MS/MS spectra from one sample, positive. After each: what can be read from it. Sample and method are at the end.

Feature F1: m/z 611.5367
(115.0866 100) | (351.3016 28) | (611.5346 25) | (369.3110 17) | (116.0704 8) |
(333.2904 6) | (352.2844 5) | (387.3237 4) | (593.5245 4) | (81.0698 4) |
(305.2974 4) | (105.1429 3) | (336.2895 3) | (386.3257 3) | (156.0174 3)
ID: C36H71N2O5+; most likely C36H70N2O5 as [M+H]+. No structure assigned. Likely class: Carboxylic acids and derivatives. Confidence 0.97. It comes off at 10.1 min.
Fragment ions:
- 611.5346 precursor
- 593.5245 C36H69N2O4+ loss of H2O
- 387.3237 C21H43N2O4+
- 369.3110 C21H41N2O3+
- 352.2844 C21H38NO3+
- 351.3016 C21H39N2O2+
- 333.2904 C21H37N2O+
- 116.0704 C5H10NO2+
- 115.0866 C5H11N2O+
Chance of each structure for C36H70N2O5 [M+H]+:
- 8% CCCCCCCCCCCCCC(CC(=O)NC(CCCN)C(=O)O)OC(=O)CCCCCCCCCCCC(C)C (in silico)
- 3% CCCCCCCCCCCCCCC(=O)OC(CCCCCCCCCCCCC)CC(=O)NC(CCCN)C(=O)O (in silico)
- 3% CC(C)CCCCCCCCCCCC(=O)OC(CCCCCCCCCCC(C)C)CC(=O)NC(CCCN)C(=O)O (in silico)
- 86% not listed

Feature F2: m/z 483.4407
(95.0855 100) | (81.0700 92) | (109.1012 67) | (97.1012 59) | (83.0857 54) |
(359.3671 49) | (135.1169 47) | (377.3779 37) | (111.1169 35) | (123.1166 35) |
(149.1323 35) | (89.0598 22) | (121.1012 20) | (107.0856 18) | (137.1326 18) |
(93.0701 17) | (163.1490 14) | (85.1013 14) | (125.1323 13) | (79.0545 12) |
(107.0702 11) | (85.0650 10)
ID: C30H59O4+; most likely C30H58O4 as [M+H]+. No structure assigned. Likely class: Glycerolipids. Confidence 0.87. It comes off at 10.1 min.
Fragment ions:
- 377.3779 C26H49O+
- 163.1490 C12H19+
- 149.1323 C11H17+
- 137.1326 C10H17+
- 135.1169 C10H15+
- 125.1323 C9H17+
- 123.1166 C9H15+
- 121.1012 C9H13+
- 111.1169 C8H15+
- 109.1012 C8H13+
- 107.0856 C8H11+
- 107.0702 C4H11O3+
- 97.1012 C7H13+
- 95.0855 C7H11+
- 93.0701 C7H9+
- 85.1013 C6H13+
- 85.0650 C5H9O+
- 83.0857 C6H11+
- 81.0700 C6H9+
- 79.0545 C6H7+

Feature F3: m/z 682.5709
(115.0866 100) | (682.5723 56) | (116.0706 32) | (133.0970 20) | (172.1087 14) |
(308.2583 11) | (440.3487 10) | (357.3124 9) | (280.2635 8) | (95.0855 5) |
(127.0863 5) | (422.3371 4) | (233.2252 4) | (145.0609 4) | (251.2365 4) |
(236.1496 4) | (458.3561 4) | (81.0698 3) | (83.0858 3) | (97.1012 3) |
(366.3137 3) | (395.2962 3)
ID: C39H76N3O6+; most likely C39H75N3O6 as [M+H]+. No structure assigned. Likely class: Carboxylic acids and derivatives. Confidence 0.90. It comes off at 10.3 min.
Fragment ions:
- 682.5723 precursor
- 440.3487 C24H46N3O4+
- 422.3371 C24H44N3O3+
- 357.3124 C20H41N2O3+
- 308.2583 C19H34NO2+
- 280.2635 C18H34NO+
- 172.1087 C7H14N3O2+
- 145.0609 C5H9N2O3+
- 133.0970 C5H13N2O2+
- 127.0863 C6H11N2O+
- 116.0706 C5H10NO2+
- 115.0866 C5H11N2O+
- 95.0855 C7H11+
Chance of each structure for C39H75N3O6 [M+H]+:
- 21% CC(C)CCCCCCCCCCCC(=O)OC(CCCCCCCCCCCC(C)C)CC(=O)NCC(=O)NC(CCCN)C(=O)O (in silico)
- 79% not listed

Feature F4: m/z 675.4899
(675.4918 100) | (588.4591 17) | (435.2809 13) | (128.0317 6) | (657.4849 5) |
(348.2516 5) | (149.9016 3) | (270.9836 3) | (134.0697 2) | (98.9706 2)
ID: C37H68N2NaO7+; most likely C37H68N2O7 as [M+Na]+. No structure assigned. Likely class: Carboxylic acids and derivatives. Confidence 0.97. It comes off at 10.4 min.
Fragment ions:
- 675.4918 precursor
- 657.4849 C37H66N2NaO6+ loss of H2O
- 588.4591 C34H63NNaO5+ loss of C3H5NO2
- 435.2809 C22H40N2NaO5+
- 128.0317 C3H7NNaO3+
Chance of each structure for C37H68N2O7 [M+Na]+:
- 48% CC(C)CCCCCCCC=CCCC(=O)OC(CCCCCCCCCCCC(C)C)CC(=O)NCC(=O)NC(CO)C(=O)O
- 12% CCCCCC=CCCCCCCCC(=O)OC(CCCCCCCC)CCCCCCCC(=O)NCC(=O)NC(CO)C(=O)O
- 40% not listed

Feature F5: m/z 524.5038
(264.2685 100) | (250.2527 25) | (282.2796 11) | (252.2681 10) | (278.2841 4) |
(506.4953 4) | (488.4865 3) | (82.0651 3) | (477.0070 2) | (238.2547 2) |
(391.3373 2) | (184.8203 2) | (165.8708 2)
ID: Lipid: Cer 18:1;O2/15:0 (C33H65NO3, [M+H]+). Double-bond positions are not determined. It comes off at 11.0 min.
Fragment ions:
- 282.2796 C18H36NO+
- 278.2841 C19H36N+
- 264.2685 C18H34N+
- 252.2681 C17H34N+
- 250.2527 C17H32N+

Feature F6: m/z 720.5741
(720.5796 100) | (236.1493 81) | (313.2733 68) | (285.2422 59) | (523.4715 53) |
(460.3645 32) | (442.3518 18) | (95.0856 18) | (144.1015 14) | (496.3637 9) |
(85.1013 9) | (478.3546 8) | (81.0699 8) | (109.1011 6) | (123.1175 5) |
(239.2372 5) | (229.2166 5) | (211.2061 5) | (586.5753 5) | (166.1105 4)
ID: Fragments are those of a DGTS or DGTA betaine lipid. Mass fits DGTS 33:3, C43H77NO7, as [M+H]+. It comes off at 11.1 min.
Fragment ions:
- 720.5796 precursor
- 523.4715 C33H63O4+
- 496.3637 C28H50NO6+
- 478.3546 C28H48NO5+
- 460.3645 C25H50NO6+
- 442.3518 C25H48NO5+
- 313.2733 C19H37O3+
- 285.2422 C17H33O3+
- 239.2372 C16H31O+
- 236.1493 C10H22NO5+
- 229.2166 C14H29O2+
- 211.2061 C14H27O+
- 144.1015 C7H14NO2+
- 123.1175 C9H15+
- 109.1011 C8H13+
- 95.0856 C7H11+
- 85.1013 C6H13+
- 81.0699 C6H9+

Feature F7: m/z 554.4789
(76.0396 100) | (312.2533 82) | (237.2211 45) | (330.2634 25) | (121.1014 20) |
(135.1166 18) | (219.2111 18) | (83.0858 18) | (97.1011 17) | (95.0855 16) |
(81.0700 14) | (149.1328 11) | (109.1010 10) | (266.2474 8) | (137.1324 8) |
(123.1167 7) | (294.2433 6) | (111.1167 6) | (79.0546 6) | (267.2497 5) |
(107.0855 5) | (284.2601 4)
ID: The ion is C33H64NO5+. Likely class: Carboxylic acids and derivatives. Confidence 1.00. It comes off at 11.1 min.
Fragment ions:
- 330.2634 C18H36NO4+
- 312.2533 C18H34NO3+
- 294.2433 C18H32NO2+
- 266.2474 C17H32NO+
- 237.2211 C16H29O+
- 219.2111 C16H27+
- 149.1328 C11H17+
- 137.1324 C10H17+
- 135.1166 C10H15+
- 123.1167 C9H15+
- 121.1014 C9H13+
- 111.1167 C8H15+
- 109.1010 C8H13+
- 107.0855 C8H11+
- 97.1011 C7H13+
- 95.0855 C7H11+
- 83.0858 C6H11+
- 81.0700 C6H9+
- 79.0546 C6H7+
- 76.0396 C2H6NO2+

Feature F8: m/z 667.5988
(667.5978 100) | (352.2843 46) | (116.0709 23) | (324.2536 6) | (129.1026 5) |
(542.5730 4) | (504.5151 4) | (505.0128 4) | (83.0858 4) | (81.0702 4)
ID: The ion is C40H79N2O5+. This ion alone may not settle the call. Confidence 0.92. It comes off at 11.6 min.
Fragment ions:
- 667.5978 precursor
- 504.5151 C34H66NO+
- 352.2843 C21H38NO3+
- 324.2536 C19H34NO3+
- 129.1026 C6H13N2O+
- 116.0709 C5H10NO2+
- 83.0858 C6H11+
- 81.0702 C6H9+

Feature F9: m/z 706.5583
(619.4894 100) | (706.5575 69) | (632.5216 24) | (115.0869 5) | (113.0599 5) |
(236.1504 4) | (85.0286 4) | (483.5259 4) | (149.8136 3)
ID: Best ion formula, uncertain: C40H77NNaO7+. It comes off at 13.7 min.
Fragment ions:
- 706.5575 precursor
- 632.5216 C37H71NNaO5+ loss of C3H6O2
- 619.4894 C36H68NaO6+ loss of C4H9NO
- 236.1504 C10H22NO5+
- 113.0599 C6H9O2+

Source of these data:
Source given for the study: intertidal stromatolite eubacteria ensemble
Instrument: Q Exactive
Preparation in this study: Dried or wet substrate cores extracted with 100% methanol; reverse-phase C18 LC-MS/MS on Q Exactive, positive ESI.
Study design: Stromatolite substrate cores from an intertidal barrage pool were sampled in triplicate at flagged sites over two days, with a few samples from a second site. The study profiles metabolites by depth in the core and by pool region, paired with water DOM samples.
Material: stromatolite substrate core
Time: day 1
Extract: methanol (100%)
Core depth: top
Setting: Lower of pool
Method: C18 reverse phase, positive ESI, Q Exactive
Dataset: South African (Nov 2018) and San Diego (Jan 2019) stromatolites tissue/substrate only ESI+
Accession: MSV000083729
